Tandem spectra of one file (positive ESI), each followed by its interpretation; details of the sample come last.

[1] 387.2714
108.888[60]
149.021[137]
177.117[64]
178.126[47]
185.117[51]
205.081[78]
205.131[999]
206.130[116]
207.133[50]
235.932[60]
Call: The ion is C20H36N4NaO2+. It comes off at 247 s.

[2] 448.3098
114.063[89]
149.104[82]
155.096[85]
157.100[133] C12H13+
175.143[90]
185.131[117] C14H17+
199.145[97]
209.131[211] C16H17+
210.136[116]
211.144[82]
213.165[150] C16H21+
223.161[153]
227.143[231] C16H19O+
229.162[129]
239.172[115]
241.155[163]
251.176[89]
255.183[95]
263.176[98]
319.239[119] C24H31+
337.251[313] C24H33O+
338.259[95]
339.267[89] C24H35O+
412.283[999] C26H38NO3+ (2 H2O lost)
413.290[198]
430.292[223] C26H40NO4+ (H2O lost)
431.294[89]
448.308[128] C26H42NO5+ (precursor)
Call: The ion is C26H42NO5+. Likely class: Steroids and steroid derivatives. It comes off at 338 s.

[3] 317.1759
99.010[19] C4H3O3+
105.033[124]
106.035[16]
123.930[21]
139.153[16]
148.827[14]
149.059[331]
150.060[28]
151.062[14]
174.131[21]
179.132[13]
202.844[14]
263.233[23]
296.194[14]
297.101[13]
301.186[22]
306.152[19]
313.201[20]
315.154[61]
317.173[999] C17H26NaO4+ (precursor)
Call: The ion is C17H26NaO4+. This ion alone may not settle the call. It comes off at 396 s.

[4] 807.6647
124.997[76] C4HN2O3+
184.074[999]
185.079[37]
196.076[41] C13H10NO+
425.240[35]
805.452[47]
807.658[369] C44H92N2O8P+ (precursor)
Call: The ion is C44H92N2O8P+. Likely class: Glycerophospholipids. It comes off at 500 s.

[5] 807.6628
105.113[30]
125.003[28]
184.073[999] C5H15NO4P+
185.077[57]
186.006[27]
186.081[21]
211.157[30]
337.110[31]
355.277[24]
407.200[33]
492.089[34]
547.473[33]
788.528[32]
805.450[32]
807.657[340] C44H92N2O8P+ (precursor)
Call: The ion is C44H92N2O8P+. Likely class: Glycerophospholipids. It comes off at 530 s.

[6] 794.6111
109.030[10]
125.001[51] C2H6O4P+
146.992[11]
184.030[11]
184.074[999]
184.137[12]
185.076[81]
186.078[25]
190.996[15]
215.164[11]
239.226[12]
306.187[11]
311.253[13]
312.271[11]
313.272[21]
404.211[12]
495.142[13]
514.170[11]
516.339[11]
539.286[36]
540.289[18]
549.492[12]
612.541[10]
613.554[15]
791.559[12]
792.586[13]
794.607[275] C46H85NO7P+ (precursor)
Call: Ion C46H85NO7P+, likely [M+H]+ of C46H84NO7P; structure open. Likely class: Glycerophospholipids. It comes off at 567 s.

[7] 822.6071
95.086[83] C7H11+
125.003[73]
184.074[999]
185.075[152]
186.083[58]
196.074[77]
198.972[54]
313.271[55] C19H37O3+
338.267[61] C20H36NO3+
391.337[80]
487.134[84]
539.296[57]
638.569[98]
765.483[95]
779.402[65]
818.536[57]
818.586[155]
819.539[105]
819.697[75]
820.622[286]
820.706[58]
822.613[362]
Call: Best ion formula, uncertain: C47H85NO8P+. It comes off at 586 s.

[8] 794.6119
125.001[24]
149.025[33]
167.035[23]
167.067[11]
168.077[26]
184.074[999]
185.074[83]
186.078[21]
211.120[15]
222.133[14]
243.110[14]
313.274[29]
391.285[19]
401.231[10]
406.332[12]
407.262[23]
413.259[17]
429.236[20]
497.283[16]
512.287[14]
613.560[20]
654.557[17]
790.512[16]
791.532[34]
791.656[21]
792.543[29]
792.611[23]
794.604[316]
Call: Ion C46H85NO7P+, likely [M+H]+ of C46H84NO7P; structure open. Likely class: Glycerophospholipids. It comes off at 629 s.

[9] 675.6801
109.101[27]
111.077[21]
123.118[13]
135.115[13]
137.130[21]
142.123[13]
149.134[13]
153.126[14]
156.139[12]
163.147[17]
184.173[17]
198.183[13]
211.099[13]
239.090[15]
254.247[13]
261.078[16]
279.084[40]
303.309[42]
321.316[63] C22H41O+
322.316[18]
337.104[21]
338.108[16]
338.342[999] C22H44NO+
339.345[207]
340.351[34]
505.272[22]
617.404[34]
672.459[20]
Call: The ion is C44H87N2O2+. Likely class: Fatty Acyls. It comes off at 639 s.

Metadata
Source: Cyanobacteria
Instrument: maXis
Study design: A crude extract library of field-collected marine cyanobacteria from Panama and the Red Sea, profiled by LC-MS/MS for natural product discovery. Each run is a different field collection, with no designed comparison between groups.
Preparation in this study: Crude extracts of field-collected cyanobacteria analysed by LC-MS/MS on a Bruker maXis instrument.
Method: maXis LC-MS/MS
Material: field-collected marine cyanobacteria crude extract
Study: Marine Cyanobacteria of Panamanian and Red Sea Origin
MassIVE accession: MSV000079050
